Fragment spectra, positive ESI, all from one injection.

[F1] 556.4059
'57.0340' '9' C3H5O+
'59.0496' '100' C3H7O+
'60.0530' '4'
'97.0648' '6' C6H9O+
'115.0755' '21' C6H11O2+
'117.0911' '31' C6H13O2+
'175.1333' '8' C9H19O3+
'216.9223' '3'
Annotation?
C27H58NO10+; most likely C27H54O10 as [M+NH4]+. No structure assigned. Likely class: Organooxygen compounds. (p = 0.94). RT 262 s.
Ranked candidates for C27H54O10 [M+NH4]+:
CC(O)COC(C)COC(C)COC(C)COC(C)COC(C)COC(C)COC(C)COCC1CO1 (in silico) (0.11)
CC(CO)OCC(C)OCC(C)OCC(C)OCC(C)OCC(C)OCC(C)OCC(C)OCC1CO1 (in silico) (0.03)
other (0.86)

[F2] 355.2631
'81.0700' '18' C6H9+
'95.0856' '20' C7H11+
'107.0856' '16' C8H11+
'109.1014' '17' C8H13+
'121.1014' '13' C9H13+
'133.1015' '14' C10H13+
'135.1171' '26' C10H15+
'145.1015' '60' C11H13+
'147.1171' '22' C11H15+
'149.1327' '32' C11H17+
'161.1326' '16' C12H17+ loss of C12H18O2
'201.1642' '14' C15H21+ loss of C9H14O2
'215.1798' '17' C16H23+ loss of C8H12O2
'261.1851' '12' C17H25O2+ loss of C7H10
'309.2577' '100' C23H33+ loss of CH2O2
'310.2613' '22'
'337.2526' '16' C24H33O+ loss of H2O
'355.2632' '63' C24H35O2+ precursor
Identity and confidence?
The ion is C24H35O2+. Likely class: Steroids and steroid derivatives. (p = 1.00). RT 280 s.

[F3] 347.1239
'80.9480' '11'
'113.0598' '24'
'122.0238' '9' C6H4NO2+
'154.0654' '11' C11H8N+ loss of C6H11NO6
'170.0601' '11' C11H8NO+ loss of C6H11NO5
'182.0843' '12' C12H10N2+•
'195.0922' '48' C13H11N2+ loss of C4H8O6
'209.0712' '17' C13H9N2O+ loss of C4H10O5
'211.0868' '32' C13H11N2O+ loss of C4H8O5
'214.0503' '10' C12H8NO3+ loss of C5H11NO3
'223.0876' '12' C14H11N2O+ loss of C3H8O5
'239.0815' '49' C14H11N2O2+ loss of C3H8O4
'241.0972' '24' C14H13N2O2+ loss of C3H6O4
'253.0971' '42' C15H13N2O2+ loss of C2H6O4
'254.1050' '100' C15H14N2O2+•
'255.1088' '20'
'271.1076' '15' C15H15N2O3+ loss of C2H4O3
'315.0970' '14' C16H15N2O5+ loss of CH4O
Annotation?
Nifedipine, C17H18N2O6, [M+H]+, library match (level 2). SMILES c1(C2C(C(=O)OC)=C(C)NC(C)=C2C(=O)OC)ccccc1[N+](=O)[O-] Alternative with the same formula: COC(=O)C1=C(C)N=C(C)C(C(=O)OC)C1c1ccccc1[N+](=O)[O-]. Class: Pyridines and derivatives. RT 260 s.

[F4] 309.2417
'55.0547' '23' C4H7+
'67.0546' '84' C5H7+
'69.0702' '25' C5H9+
'79.0544' '36' C6H7+
'81.0700' '97' C6H9+
'83.0857' '23' C6H11+
'90.9766' '39'
'93.0699' '76' C7H9+
'95.0855' '100' C7H11+
'97.1012' '21' C7H13+
'107.0856' '40' C8H11+
'109.1013' '49' C8H13+
'121.1014' '22' C9H13+ loss of C10H20O3
'149.1326' '20' C11H17+ loss of C8H16O3
'165.0913' '25' C10H13O2+ loss of C9H20O
'193.1228' '22' C12H17O2+ loss of C7H16O
'291.1956' '31'
'309.2400' '22' C19H33O3+ precursor
Best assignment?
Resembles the [M+H-H2O]+ spectrum of FA 18:2 (m/z 263.2369); the precursor differs by +CH2O2. Ion formula C19H33O3+. The scaffold is a hypothesis. RT 320 s.

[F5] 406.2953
'145.1014' '20' C11H13+
'147.1171' '34' C11H15+
'213.1640' '7' C16H21+ loss of C8H19NO4
'307.2419' '7' C23H31+ loss of CH9NO4
'309.2577' '28' C23H33+ loss of CH7NO4
'325.2526' '60' C23H33O+ loss of CH7NO3
'326.2559' '15'
'335.2367' '7' C24H31O+ loss of H9NO3
'337.2526' '7'
'353.2476' '17' C24H33O2+ loss of 2 H2O + NH3
'354.2510' '6'
'355.2632' '26'
'371.2581' '100' C24H35O3+ loss of H2O + NH3
'372.2614' '32'
'373.2740' '28'
'389.2687' '22' C24H37O4+ loss of NH3
'390.2721' '5'
'391.2844' '9'
What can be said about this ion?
The ion is C24H40NO4+. Likely class: Steroids and steroid derivatives. (p = 1.00). RT 285 s.

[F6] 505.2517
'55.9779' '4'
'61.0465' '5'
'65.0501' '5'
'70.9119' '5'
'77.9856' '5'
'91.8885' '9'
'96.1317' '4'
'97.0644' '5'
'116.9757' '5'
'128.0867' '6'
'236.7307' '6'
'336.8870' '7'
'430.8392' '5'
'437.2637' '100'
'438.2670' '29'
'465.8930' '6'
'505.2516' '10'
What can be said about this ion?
Unassigned. RT 298 s.

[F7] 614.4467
'57.0340' '8' C3H5O+
'59.0496' '100' C3H7O+
'75.8842' '3'
'89.0597' '4' C4H9O2+
'97.0648' '9' C6H9O+
'115.0754' '21' C6H11O2+
'117.0911' '16' C6H13O2+
'175.1331' '7' C9H19O3+
'199.1995' '3'
'216.9758' '4'
'425.3815' '4'
'446.2044' '4'
Annotation?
C30H64NO11+; most likely C30H60O11 as [M+NH4]+. No structure assigned. Likely class: Organooxygen compounds. (p = 0.95). RT 277 s.
Ranked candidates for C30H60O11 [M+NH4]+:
CC(O)COC(C)COC(C)COC(C)COC(C)COC(C)COC(C)COC(C)COC(C)COCC1CO1 (in silico) (0.16)
CC(CO)OCC(C)OCC(C)OCC(C)OCC(C)OCC(C)OCC(C)OCC(C)OCC(C)OCC1CO1 (in silico) (0.06)
other (0.78)

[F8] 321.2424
'69.0702' '8' C5H9+
'71.0858' '9' C5H11+
'81.0701' '10' C6H9+
'93.0698' '7' C7H9+
'97.0650' '9' C6H9O+
'107.9671' '8'
'109.1015' '15' C8H13+
'123.0807' '28' C8H11O+ loss of C12H22O2
'123.1170' '8' C9H15+ loss of C11H18O3
'176.1146' '7'
'179.1433' '56' C12H19O+ loss of C8H14O2
'180.1465' '8'
'184.8890' '19'
'199.0480' '6'
'248.7480' '6'
'265.1808' '14' C16H25O3+ loss of C4H8
'303.2315' '8' C20H31O2+ loss of H2O
'321.2423' '100' C20H33O3+ precursor
What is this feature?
The ion is C20H33O3+. (p = 1.00). RT 327 s.

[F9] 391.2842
'71.0858' '15' C5H11+
'107.0855' '15' C8H11+
'145.1014' '16' C11H13+
'147.1170' '30' C11H15+
'149.0234' '100' C8H5O3+
'161.1324' '30' C12H17+
'199.1485' '15' C15H19+ loss of C9H20O4
'201.1641' '16' C15H21+ loss of C9H18O4
'215.1794' '29' C16H23+ loss of C8H16O4
'309.2575' '54' C23H33+ loss of CH6O4
'310.2609' '16'
'319.2419' '17' C24H31+ loss of H8O4
'327.2681' '69' C23H35O+ loss of CH2O2 + H2O
'328.2715' '20'
'337.2523' '36' C24H33O+ loss of 3 H2O
'355.2630' '88' C24H35O2+ loss of 2 H2O
'356.2664' '26'
'373.2735' '43' C24H37O3+ loss of H2O
What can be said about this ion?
The ion is C24H39O4+. Likely class: Steroids and steroid derivatives. (p = 1.00). RT 272 s.

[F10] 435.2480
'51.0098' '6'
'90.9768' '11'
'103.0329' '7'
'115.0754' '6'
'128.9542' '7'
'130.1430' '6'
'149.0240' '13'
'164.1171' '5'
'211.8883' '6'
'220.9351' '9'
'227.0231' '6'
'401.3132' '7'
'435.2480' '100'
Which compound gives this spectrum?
No annotation. RT 266 s.

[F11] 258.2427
'59.0760' '5'
'62.0604' '8' C2H8NO+ loss of C13H24O
'65.9773' '7'
'81.0701' '11' C6H9+ loss of C9H23NO2
'93.0698' '9' C7H9+ loss of C8H23NO2
'122.9244' '9'
'212.2369' '11' C14H30N+ loss of CH2O2
'230.2480' '100' C14H32NO+ loss of CO
'231.2513' '24'
'240.2323' '36' C15H30NO+ loss of H2O
'241.1584' '8'
'258.2431' '48' C15H32NO2+ precursor
What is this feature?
C15H32NO2+; most likely C15H31NO2 as [M+H]+. No structure assigned. (p = 0.91). RT 327 s.

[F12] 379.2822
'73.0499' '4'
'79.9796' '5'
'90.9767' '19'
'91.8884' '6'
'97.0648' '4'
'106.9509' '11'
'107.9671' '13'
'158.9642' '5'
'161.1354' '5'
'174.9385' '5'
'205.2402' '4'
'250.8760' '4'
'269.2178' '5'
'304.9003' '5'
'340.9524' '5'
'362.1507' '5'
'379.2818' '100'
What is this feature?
Not annotated. RT 292 s.

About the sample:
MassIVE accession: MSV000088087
